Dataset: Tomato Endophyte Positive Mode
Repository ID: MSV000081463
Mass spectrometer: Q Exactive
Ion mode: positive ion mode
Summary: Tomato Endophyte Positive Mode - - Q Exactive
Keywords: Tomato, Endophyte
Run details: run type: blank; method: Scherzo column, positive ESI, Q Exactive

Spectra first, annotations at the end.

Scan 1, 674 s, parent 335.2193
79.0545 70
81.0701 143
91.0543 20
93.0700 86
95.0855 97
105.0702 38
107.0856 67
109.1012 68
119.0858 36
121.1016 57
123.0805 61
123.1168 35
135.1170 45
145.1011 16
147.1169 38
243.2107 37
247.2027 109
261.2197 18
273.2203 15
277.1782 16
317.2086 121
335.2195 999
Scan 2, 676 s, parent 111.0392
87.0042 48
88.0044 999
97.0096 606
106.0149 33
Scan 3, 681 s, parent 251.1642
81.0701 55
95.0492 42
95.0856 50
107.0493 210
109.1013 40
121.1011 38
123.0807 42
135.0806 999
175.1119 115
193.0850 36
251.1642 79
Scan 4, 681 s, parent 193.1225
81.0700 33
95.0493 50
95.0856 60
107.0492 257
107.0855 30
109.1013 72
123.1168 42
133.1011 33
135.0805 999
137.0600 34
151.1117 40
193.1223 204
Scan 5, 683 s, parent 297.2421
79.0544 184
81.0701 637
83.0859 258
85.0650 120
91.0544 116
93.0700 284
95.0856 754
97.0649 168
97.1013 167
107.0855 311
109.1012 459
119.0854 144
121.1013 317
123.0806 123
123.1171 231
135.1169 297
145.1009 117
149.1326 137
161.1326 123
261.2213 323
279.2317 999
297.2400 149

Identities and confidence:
1 (335.2193): Likely formula C18H32O4 ([M+Na]+, ion C18H32NaO4+).
Annotated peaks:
- 335.2195 = precursor
- 317.2086 = C18H30NaO3+ (H2O lost)
- 277.1782 = C15H26NaO3+ (C3H6O lost)
- 261.2197 = C16H30NaO+ (C2H2O3 lost)
- 247.2027 = C15H28NaO+ (C3H4O3 lost)
- 243.2107 = C18H27+ (H5NaO4 lost)
- 147.1169 = C11H15+ (C7H17NaO4 lost)
- 145.1011 = C11H13+ (C7H19NaO4 lost)
- 135.1170 = C10H15+
- 123.1168 = C9H15+
- 123.0805 = C8H11O+
- 121.1016 = C9H13+
- 119.0858 = C9H11+
- 109.1012 = C8H13+
- 107.0856 = C8H11+
- 105.0702 = C8H9+
- 95.0855 = C7H11+
- 93.0700 = C7H9+
- 91.0543 = C7H7+
- 81.0701 = C6H9+
- 79.0545 = C6H7+
2 (111.0392): Unknown.
3 (251.1642): Likely formula C15H22O3 ([M+H]+, ion C15H23O3+).
Annotated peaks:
- 251.1642 = precursor
- 175.1119 = C12H15O+ (C3H8O2 lost)
- 135.0806 = C9H11O+ (C6H12O2 lost)
- 123.0807 = C8H11O+ (C7H12O2 lost)
- 109.1013 = C8H13+ (C7H10O3 lost)
- 107.0493 = C7H7O+ (C8H16O2 lost)
- 95.0856 = C7H11+ (C8H12O3 lost)
- 95.0492 = C6H7O+ (C9H16O2 lost)
- 81.0701 = C6H9+ (C9H14O3 lost)
4 (193.1225): Ion formula C12H17O2+; adduct and structure open.
Annotated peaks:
- 193.1223 = precursor
- 135.0805 = C9H11O+ (C3H6O lost)
- 123.1168 = C9H15+ (C3H2O2 lost)
- 109.1013 = C8H13+ (C4H4O2 lost)
- 107.0492 = C7H7O+ (C5H10O lost)
- 95.0856 = C7H11+ (C5H6O2 lost)
- 95.0493 = C6H7O+ (C6H10O lost)
5 (297.2421): Ion formula C18H33O3+; adduct and structure open.
Annotated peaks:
- 297.2400 = precursor
- 279.2317 = C18H31O2+ (H2O lost)
- 261.2213 = C18H29O+ (2 H2O lost)
- 161.1326 = C12H17+ (C6H16O3 lost)
- 149.1326 = C11H17+ (C7H16O3 lost)
- 145.1009 = C11H13+ (C7H20O3 lost)
- 135.1169 = C10H15+ (C8H18O3 lost)
- 123.1171 = C9H15+ (C9H18O3 lost)
- 123.0806 = C8H11O+ (C10H22O2 lost)
- 121.1013 = C9H13+ (C9H20O3 lost)
- 119.0854 = C9H11+ (C9H22O3 lost)
- 109.1012 = C8H13+ (C10H20O3 lost)
- 107.0855 = C8H11+ (C10H22O3 lost)
- 97.1013 = C7H13+
- 97.0649 = C6H9O+
- 95.0856 = C7H11+
- 93.0700 = C7H9+
- 91.0544 = C7H7+
- 85.0650 = C5H9O+
- 83.0859 = C6H11+
- 81.0701 = C6H9+
- 79.0544 = C6H7+
